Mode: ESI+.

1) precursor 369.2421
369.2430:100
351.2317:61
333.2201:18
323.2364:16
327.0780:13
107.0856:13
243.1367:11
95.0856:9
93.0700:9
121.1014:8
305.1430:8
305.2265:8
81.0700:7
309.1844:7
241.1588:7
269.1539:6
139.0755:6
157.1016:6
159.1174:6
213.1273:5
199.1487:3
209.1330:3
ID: The ion is C24H33O3+. Likely class: Steroids and steroid derivatives. tR 288 s.
Assigned peaks: 81.0700 C6H9+; 93.0700 C7H9+; 95.0856 C7H11+; 107.0856 C8H11+; 121.1014 C9H13+; 139.0755 C8H11O2+; 157.1016 C12H13+; 159.1174 C12H15+; 199.1487 C15H19+; 209.1330 C16H17+; 213.1273 C15H17O+; 241.1588 C17H21O+; 269.1539 C18H21O2+; 305.2265 C23H29+ (CH2O2 + H2O lost); 309.1844 C21H25O2+ (C3H8O lost); 323.2364 C23H31O+ (CH2O2 lost); 351.2317 C24H31O2+ (H2O lost); 369.2430 C24H33O3+ (precursor)

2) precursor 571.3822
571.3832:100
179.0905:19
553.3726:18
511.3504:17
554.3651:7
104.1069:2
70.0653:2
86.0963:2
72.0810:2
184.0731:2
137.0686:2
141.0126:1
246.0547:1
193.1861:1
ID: [M+Na]+ of C30H52N4O5. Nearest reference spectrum Arg-UDCA, CC12CCC3C(C(O)CC4CC(O)CCC43C)C1CCC2C(C)CCC(=O)NC(CCCN=C(N)N)C(=O)O; the fit is partial, so an isomer is as likely. Alternative with the same formula: Arg-HDCA (CC(CCC(=O)NC(CCCN=C(N)N)C(=O)O)C1CCC2C3CC(O)C4CC(O)CCC4(C)C3CCC12C). tR 288 s.
Assigned peaks: 137.0686 C5H10N2NaO+; 511.3504 C29H48N2NaO4+ (CH4N2O lost); 553.3726 C30H50N4NaO4+ (H2O lost); 571.3832 C30H52N4NaO5+ (precursor)

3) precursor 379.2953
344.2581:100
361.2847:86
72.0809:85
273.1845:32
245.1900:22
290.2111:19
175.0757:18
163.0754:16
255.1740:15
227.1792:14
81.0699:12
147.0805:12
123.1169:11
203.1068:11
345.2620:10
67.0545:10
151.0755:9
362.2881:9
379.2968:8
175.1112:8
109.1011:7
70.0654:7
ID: Likely formula C22H38N2O3 ([M+H]+, ion C22H39N2O3+). tR 291 s.
Assigned peaks: 67.0545 C5H7+; 70.0654 C4H8N+; 72.0809 C4H10N+; 81.0699 C6H9+; 109.1011 C8H13+; 123.1169 C9H15+; 147.0805 C10H11O+; 151.0755 C9H11O2+; 163.0754 C10H11O2+; 175.0757 C11H11O2+; 175.1112 C12H15O+; 203.1068 C13H15O2+; 245.1900 C17H25O+; 290.2111 C18H28NO2+ (C4H11NO lost); 344.2581 C22H34NO2+ (H2O + NH3 lost); 361.2847 C22H37N2O2+ (H2O lost); 379.2968 C22H39N2O3+ (precursor)

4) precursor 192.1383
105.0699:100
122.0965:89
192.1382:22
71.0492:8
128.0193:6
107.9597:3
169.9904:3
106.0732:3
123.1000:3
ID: Likely formula C12H17NO ([M+H]+, ion C12H18NO+). tR 291 s.
Ranked candidates for C12H17NO [M+H]+: N-Phenethylisobutyramide, CC(C)C(=O)NCCc1ccccc1: 0.30; C4 0 N-Acyl 2-phenylethylamine, CCCC(=O)NCCc1ccccc1: 0.17; other: 0.53
Assigned peaks: 71.0492 C4H7O+; 105.0699 C8H9+ (C4H9NO lost); 122.0965 C8H12N+ (C4H6O lost); 192.1382 C12H18NO+ (precursor)

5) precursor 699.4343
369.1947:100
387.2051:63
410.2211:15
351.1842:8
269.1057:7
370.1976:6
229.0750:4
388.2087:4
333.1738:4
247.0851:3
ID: No annotation. tR 294 s.

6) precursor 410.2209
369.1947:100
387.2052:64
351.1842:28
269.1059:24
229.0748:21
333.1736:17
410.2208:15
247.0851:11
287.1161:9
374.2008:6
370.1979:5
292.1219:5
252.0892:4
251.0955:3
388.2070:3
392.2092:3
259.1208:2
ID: Not annotated. tR 294 s.

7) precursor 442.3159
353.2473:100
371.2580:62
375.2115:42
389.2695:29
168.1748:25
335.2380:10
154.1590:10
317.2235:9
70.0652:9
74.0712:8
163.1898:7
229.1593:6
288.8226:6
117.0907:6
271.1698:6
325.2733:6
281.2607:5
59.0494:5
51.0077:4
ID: The ion is C24H44NO6+. Likely class: Steroids and steroid derivatives. tR 296 s.
Assigned peaks: 51.0077 H3O3+; 59.0494 C3H7O+; 117.0907 C6H13O2+; 154.1590 C10H20N+; 168.1748 C11H22N+; 229.1593 C16H21O+; 325.2733 C20H37O3+; 353.2473 C24H33O2+ (H11NO4 lost); 371.2580 C24H35O3+ (H9NO3 lost); 389.2695 C24H37O4+ (2 H2O + NH3 lost)

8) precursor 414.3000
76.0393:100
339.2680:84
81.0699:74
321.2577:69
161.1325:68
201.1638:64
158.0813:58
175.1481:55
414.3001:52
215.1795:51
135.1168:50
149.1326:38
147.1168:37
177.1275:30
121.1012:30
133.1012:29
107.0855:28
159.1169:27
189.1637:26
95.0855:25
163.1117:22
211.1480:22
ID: The ion is C26H40NO3+. Likely class: Steroids and steroid derivatives. tR 300 s.
Assigned peaks: 76.0393 C2H6NO2+; 81.0699 C6H9+; 95.0855 C7H11+; 107.0855 C8H11+; 121.1012 C9H13+; 133.1012 C10H13+; 135.1168 C10H15+; 147.1168 C11H15+; 149.1326 C11H17+; 158.0813 C7H12NO3+; 159.1169 C12H15+; 161.1325 C12H17+; 163.1117 C11H15O+; 175.1481 C13H19+; 177.1275 C12H17O+; 189.1637 C14H21+; 201.1638 C15H21+; 211.1480 C16H19+; 215.1795 C16H23+; 321.2577 C24H33+ (C2H7NO3 lost); 339.2680 C24H35O+ (C2H5NO2 lost); 414.3001 C26H40NO3+ (precursor)

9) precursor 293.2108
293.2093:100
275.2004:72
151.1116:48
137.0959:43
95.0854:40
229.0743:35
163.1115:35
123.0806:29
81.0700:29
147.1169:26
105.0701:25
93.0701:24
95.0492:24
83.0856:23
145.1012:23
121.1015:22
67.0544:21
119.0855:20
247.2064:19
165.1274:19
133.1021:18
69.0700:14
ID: No confident match or formula. tR 302 s.

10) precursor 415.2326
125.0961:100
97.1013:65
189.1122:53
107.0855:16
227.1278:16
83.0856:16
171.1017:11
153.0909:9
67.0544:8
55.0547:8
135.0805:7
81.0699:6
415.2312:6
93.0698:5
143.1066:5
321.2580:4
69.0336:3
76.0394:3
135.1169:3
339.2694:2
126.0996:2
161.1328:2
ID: The ion is C21H35O8+. tR 304 s.
Assigned peaks: 55.0547 C4H7+; 67.0544 C5H7+; 81.0699 C6H9+; 83.0856 C6H11+; 93.0698 C7H9+; 97.1013 C7H13+; 107.0855 C8H11+; 125.0961 C8H13O+; 135.0805 C9H11O+; 143.1066 C8H15O2+; 153.0909 C9H13O2+; 171.1017 C9H15O3+; 189.1122 C9H17O4+; 227.1278 C12H19O4+; 415.2312 C21H35O8+ (precursor)

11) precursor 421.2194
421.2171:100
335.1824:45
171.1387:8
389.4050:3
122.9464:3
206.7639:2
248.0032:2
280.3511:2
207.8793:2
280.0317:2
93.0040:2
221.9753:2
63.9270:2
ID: Unassigned. tR 306 s.

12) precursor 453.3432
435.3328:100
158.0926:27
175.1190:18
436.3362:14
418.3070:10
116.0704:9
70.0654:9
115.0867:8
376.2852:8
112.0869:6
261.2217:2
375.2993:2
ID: Likely formula C24H44N4O4 ([M+H]+, ion C24H45N4O4+). Likely class: Carboxylic acids and derivatives. tR 306 s.
Assigned peaks: 70.0654 C4H8N+; 112.0869 C5H10N3+; 115.0867 C5H11N2O+; 116.0704 C5H10NO2+; 158.0926 C6H12N3O2+; 175.1190 C6H15N4O2+; 376.2852 C23H38NO3+ (CH7N3O lost); 418.3070 C24H40N3O3+ (H2O + NH3 lost); 435.3328 C24H43N4O3+ (H2O lost)

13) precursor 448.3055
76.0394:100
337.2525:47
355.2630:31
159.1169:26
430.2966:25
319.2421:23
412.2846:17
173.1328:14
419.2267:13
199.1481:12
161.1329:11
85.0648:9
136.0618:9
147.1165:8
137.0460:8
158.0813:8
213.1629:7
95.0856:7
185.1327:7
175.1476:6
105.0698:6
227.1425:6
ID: Likely formula C26H41NO5 ([M+H]+, ion C26H42NO5+). tR 308 s.
Ranked candidates for C26H41NO5 [M+H]+: 7-oxo-glycolithocholate, CC(CCC(=O)NCC(=O)O)C1CCC2C3C(=O)CC4CC(O)CCC4(C)C3CCC12C: 0.18; CC(CCC(=O)NCC(=O)O)C1CCC2C3CC(=O)C4CC(O)CCC4(C)C3CCC12C (in silico): 0.03; other: 0.79
Assigned peaks: 76.0394 C2H6NO2+; 85.0648 C5H9O+; 95.0856 C7H11+; 105.0698 C8H9+; 147.1165 C11H15+; 158.0813 C7H12NO3+; 159.1169 C12H15+; 161.1329 C12H17+; 173.1328 C13H17+; 175.1476 C13H19+; 185.1327 C14H17+; 199.1481 C15H19+; 213.1629 C16H21+; 227.1425 C16H19O+; 319.2421 C24H31+; 337.2525 C24H33O+; 355.2630 C24H35O2+ (C2H7NO3 lost); 412.2846 C26H38NO3+ (2 H2O lost); 430.2966 C26H40NO4+ (H2O lost)

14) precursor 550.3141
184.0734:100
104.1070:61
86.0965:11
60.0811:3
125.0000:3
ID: The ion is C26H49NO9P+. Likely class: Glycerophospholipids. tR 312 s.
Assigned peaks: 86.0965 C5H12N+; 104.1070 C5H14NO+; 184.0734 C5H15NO4P+

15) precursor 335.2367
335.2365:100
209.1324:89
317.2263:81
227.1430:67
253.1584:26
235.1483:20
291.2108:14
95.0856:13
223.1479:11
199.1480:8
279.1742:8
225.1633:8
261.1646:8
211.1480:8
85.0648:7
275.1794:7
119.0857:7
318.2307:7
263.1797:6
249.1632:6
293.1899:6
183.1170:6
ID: Ion formula probably C24H31O+. Possibly formed in the source. tR 312 s.
Assigned peaks: 85.0648 C5H9O+; 95.0856 C7H11+; 119.0857 C9H11+; 183.1170 C14H15+; 199.1480 C15H19+; 209.1324 C16H17+; 211.1480 C16H19+; 223.1479 C17H19+; 225.1633 C17H21+; 227.1430 C16H19O+; 235.1483 C18H19+; 249.1632 C19H21+ (C5H10O lost); 253.1584 C18H21O+ (C6H10 lost); 261.1646 C20H21+ (C4H10O lost); 263.1797 C20H23+ (C4H8O lost); 275.1794 C21H23+ (C3H8O lost); 279.1742 C20H23O+ (C4H8 lost); 291.2108 C22H27+ (C2H4O lost); 293.1899 C21H25O+ (C3H6 lost); 317.2263 C24H29+ (H2O lost); 335.2365 C24H31O+ (precursor)

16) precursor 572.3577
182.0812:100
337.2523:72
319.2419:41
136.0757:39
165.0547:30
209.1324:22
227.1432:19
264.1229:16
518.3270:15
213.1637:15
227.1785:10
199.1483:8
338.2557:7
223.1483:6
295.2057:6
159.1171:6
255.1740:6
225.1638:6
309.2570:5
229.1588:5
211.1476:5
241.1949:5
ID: [M+H]+ of Tyr-CA (C33H49NO7); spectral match. CC(CCC(=O)NC(Cc1ccc(O)cc1)C(=O)O)C1CCC2C3C(O)CC4CC(O)CCC4(C)C3CC(O)C12C. tR 313 s.
Assigned peaks: 136.0757 C8H10NO+ tyrosine immonium; 159.1171 C12H15+; 165.0547 C9H9O3+; 182.0812 C9H12NO3+; 199.1483 C15H19+; 209.1324 C16H17+; 211.1476 C16H19+; 213.1637 C16H21+; 223.1483 C17H19+; 225.1638 C17H21+; 227.1432 C16H19O+; 229.1588 C16H21O+; 241.1949 C18H25+; 255.1740 C18H23O+; 264.1229 C14H18NO4+; 295.2057 C21H27O+; 309.2570 C23H33+; 319.2419 C24H31+; 337.2523 C24H33O+; 518.3270 C33H44NO4+ (3 H2O lost)

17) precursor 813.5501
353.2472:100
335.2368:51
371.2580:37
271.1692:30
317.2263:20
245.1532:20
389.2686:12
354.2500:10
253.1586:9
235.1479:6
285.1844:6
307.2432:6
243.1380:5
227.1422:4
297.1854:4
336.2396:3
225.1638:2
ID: The ion is C48H77O10+. tR 313 s.
Ranked candidates for C24H38O5 [2M+H]+: 3-alpha-7-beta-12-keto, CC(CCC(=O)O)C1CCC2C3C(O)CC4CC(O)CCC4(C)C3CC(=O)C12C: 0.30; other: 0.70
Assigned peaks: 227.1422 C16H19O+; 235.1479 C18H19+; 243.1380 C16H19O2+; 245.1532 C16H21O2+; 253.1586 C18H21O+; 271.1692 C18H23O2+; 285.1844 C19H25O2+; 297.1854 C20H25O2+; 307.2432 C23H31+; 317.2263 C24H29+; 335.2368 C24H31O+; 353.2472 C24H33O2+; 371.2580 C24H35O3+; 389.2686 C24H37O4+

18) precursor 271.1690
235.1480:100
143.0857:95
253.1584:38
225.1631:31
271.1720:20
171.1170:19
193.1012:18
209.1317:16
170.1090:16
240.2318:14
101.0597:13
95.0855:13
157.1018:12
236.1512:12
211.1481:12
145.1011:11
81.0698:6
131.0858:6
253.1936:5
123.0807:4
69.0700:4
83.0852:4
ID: The ion is C18H23O2+. tR 314 s.
Assigned peaks: 69.0700 C5H9+; 81.0698 C6H9+; 83.0852 C6H11+; 95.0855 C7H11+; 101.0597 C5H9O2+; 123.0807 C8H11O+; 131.0858 C10H11+; 143.0857 C11H11+; 145.1011 C11H13+; 157.1018 C12H13+; 170.1090 C13H14+•; 171.1170 C13H15+; 193.1012 C15H13+ (C3H10O2 lost); 209.1317 C16H17+ (C2H6O2 lost); 211.1481 C16H19+ (C2H4O2 lost); 225.1631 C17H21+ (CH2O2 lost); 235.1480 C18H19+ (2 H2O lost); 253.1584 C18H21O+ (H2O lost); 271.1720 C18H23O2+ (precursor)

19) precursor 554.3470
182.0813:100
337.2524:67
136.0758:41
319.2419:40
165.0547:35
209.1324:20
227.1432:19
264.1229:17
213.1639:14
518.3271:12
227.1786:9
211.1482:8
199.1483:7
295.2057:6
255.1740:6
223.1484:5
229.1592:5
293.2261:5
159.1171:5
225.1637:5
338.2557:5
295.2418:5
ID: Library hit: Tyr-CA; C33H49NO7; [M+H-H2O]+; CC(CCC(=O)NC(Cc1ccc(O)cc1)C(=O)O)C1CCC2C3C(O)CC4CC(O)CCC4(C)C3CC(O)C12C. tR 314 s.
Assigned peaks: 136.0758 C8H10NO+ tyrosine immonium; 159.1171 C12H15+; 165.0547 C9H9O3+; 182.0813 C9H12NO3+; 199.1483 C15H19+; 209.1324 C16H17+; 211.1482 C16H19+; 213.1639 C16H21+; 223.1484 C17H19+; 225.1637 C17H21+; 227.1432 C16H19O+; 227.1786 C17H23+; 229.1592 C16H21O+; 255.1740 C18H23O+; 264.1229 C14H18NO4+; 293.2261 C22H29+; 295.2057 C21H27O+; 295.2418 C22H31+; 319.2419 C24H31+; 337.2524 C24H33O+; 518.3271 C33H44NO4+ (2 H2O lost)

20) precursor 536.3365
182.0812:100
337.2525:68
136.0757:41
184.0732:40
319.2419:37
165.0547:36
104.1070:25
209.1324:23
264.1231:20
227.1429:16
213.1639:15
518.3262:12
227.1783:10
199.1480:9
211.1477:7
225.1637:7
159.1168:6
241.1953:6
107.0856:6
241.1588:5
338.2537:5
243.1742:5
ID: Formula only (level 4): ion C33H46NO5+; adduct uncertain. tR 314 s.
Assigned peaks: 104.1070 C5H14NO+; 107.0856 C8H11+; 136.0757 C8H10NO+; 159.1168 C12H15+; 165.0547 C9H9O3+; 182.0812 C9H12NO3+; 184.0732 C9H12O4+•; 199.1480 C15H19+; 209.1324 C16H17+; 211.1477 C16H19+; 213.1639 C16H21+; 225.1637 C17H21+; 227.1429 C16H19O+; 241.1588 C17H21O+; 241.1953 C18H25+; 243.1742 C17H23O+; 264.1231 C14H18NO4+; 319.2419 C24H31+; 337.2525 C24H33O+; 518.3262 C33H44NO4+ (H2O lost)

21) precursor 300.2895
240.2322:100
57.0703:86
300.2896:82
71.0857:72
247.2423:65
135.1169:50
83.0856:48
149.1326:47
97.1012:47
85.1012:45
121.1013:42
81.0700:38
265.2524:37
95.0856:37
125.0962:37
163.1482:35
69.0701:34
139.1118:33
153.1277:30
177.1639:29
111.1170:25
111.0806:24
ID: The ion is C18H38NO2+. tR 318 s.
Assigned peaks: 57.0703 C4H9+; 69.0701 C5H9+; 71.0857 C5H11+; 81.0700 C6H9+; 83.0856 C6H11+; 85.1012 C6H13+; 95.0856 C7H11+; 97.1012 C7H13+; 111.0806 C7H11O+; 111.1170 C8H15+; 121.1013 C9H13+; 125.0962 C8H13O+; 135.1169 C10H15+; 139.1118 C9H15O+; 149.1326 C11H17+; 153.1277 C10H17O+; 163.1482 C12H19+; 240.2322 C15H30NO+ (C3H8O lost); 247.2423 C18H31+ (2 H2O + NH3 lost); 265.2524 C18H33O+ (H2O + NH3 lost); 300.2896 C18H38NO2+ (precursor)

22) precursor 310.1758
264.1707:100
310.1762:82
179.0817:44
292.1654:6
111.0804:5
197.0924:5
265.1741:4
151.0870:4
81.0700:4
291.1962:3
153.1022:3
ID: Likely formula C15H23N3O4 ([M+H]+, ion C15H24N3O4+). Likely class: Carboxylic acids and derivatives. tR 319 s.
Assigned peaks: 111.0804 C7H11O+; 151.0870 C8H11N2O+; 179.0817 C9H11N2O2+; 197.0924 C9H13N2O3+; 264.1707 C14H22N3O2+ (CH2O2 lost); 292.1654 C15H22N3O3+ (H2O lost); 310.1762 C15H24N3O4+ (precursor)

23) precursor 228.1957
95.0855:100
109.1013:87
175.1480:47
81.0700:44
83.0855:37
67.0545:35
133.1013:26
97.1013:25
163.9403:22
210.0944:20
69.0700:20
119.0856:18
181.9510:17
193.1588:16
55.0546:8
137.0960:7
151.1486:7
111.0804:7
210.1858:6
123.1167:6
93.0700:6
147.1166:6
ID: The ion is C13H26NO2+. tR 320 s.
Assigned peaks: 55.0546 C4H7+; 67.0545 C5H7+; 69.0700 C5H9+; 81.0700 C6H9+; 83.0855 C6H11+; 93.0700 C7H9+; 95.0855 C7H11+; 97.1013 C7H13+; 109.1013 C8H13+; 111.0804 C7H11O+; 119.0856 C9H11+; 123.1167 C9H15+; 133.1013 C10H13+ (C3H13NO2 lost); 147.1166 C11H15+ (C2H11NO2 lost); 151.1486 C11H19+ (C2H7NO2 lost); 175.1480 C13H19+ (2 H2O + NH3 lost); 193.1588 C13H21O+ (H2O + NH3 lost); 210.1858 C13H24NO+ (H2O lost)

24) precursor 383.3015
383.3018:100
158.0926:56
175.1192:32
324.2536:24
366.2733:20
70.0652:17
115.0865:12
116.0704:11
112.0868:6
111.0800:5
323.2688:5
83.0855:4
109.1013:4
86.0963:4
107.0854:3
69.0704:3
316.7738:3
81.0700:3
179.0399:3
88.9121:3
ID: Likely formula C20H38N4O3 ([M+H]+, ion C20H39N4O3+). Likely class: Carboxylic acids and derivatives. tR 321 s.
Assigned peaks: 69.0704 C5H9+; 70.0652 C4H8N+; 81.0700 C6H9+; 83.0855 C6H11+; 86.0963 C5H12N+; 107.0854 C8H11+; 109.1013 C8H13+; 111.0800 C7H11O+; 112.0868 C5H10N3+; 115.0865 C5H11N2O+; 116.0704 C5H10NO2+; 158.0926 C6H12N3O2+; 175.1192 C6H15N4O2+; 323.2688 C19H35N2O2+ (CH4N2O lost); 324.2536 C19H34NO3+ (CH5N3 lost); 383.3018 C20H39N4O3+ (precursor)

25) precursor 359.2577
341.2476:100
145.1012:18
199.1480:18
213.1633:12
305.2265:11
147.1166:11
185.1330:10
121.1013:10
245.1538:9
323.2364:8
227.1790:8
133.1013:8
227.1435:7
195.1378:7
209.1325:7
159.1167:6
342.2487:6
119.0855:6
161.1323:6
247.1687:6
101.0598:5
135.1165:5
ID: The ion is C23H35O3+. tR 324 s.
Assigned peaks: 101.0598 C5H9O2+; 119.0855 C9H11+; 121.1013 C9H13+; 133.1013 C10H13+; 135.1165 C10H15+; 145.1012 C11H13+; 147.1166 C11H15+; 159.1167 C12H15+; 161.1323 C12H17+; 185.1330 C14H17+; 195.1378 C12H19O2+; 199.1480 C15H19+; 213.1633 C16H21+; 227.1435 C16H19O+; 227.1790 C17H23+; 245.1538 C16H21O2+; 247.1687 C16H23O2+; 305.2265 C23H29+ (3 H2O lost); 323.2364 C23H31O+ (2 H2O lost); 341.2476 C23H33O2+ (H2O lost)

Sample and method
Study organism: Mammalia
Instrument: Q Exactive
Preparation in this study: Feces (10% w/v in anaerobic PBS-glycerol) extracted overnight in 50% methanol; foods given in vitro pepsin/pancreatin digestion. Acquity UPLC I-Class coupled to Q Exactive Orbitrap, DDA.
Material: in vitro digested food
Method: LC-MS/MS, Q Exactive, DDA
Extract: 50% methanol
Title: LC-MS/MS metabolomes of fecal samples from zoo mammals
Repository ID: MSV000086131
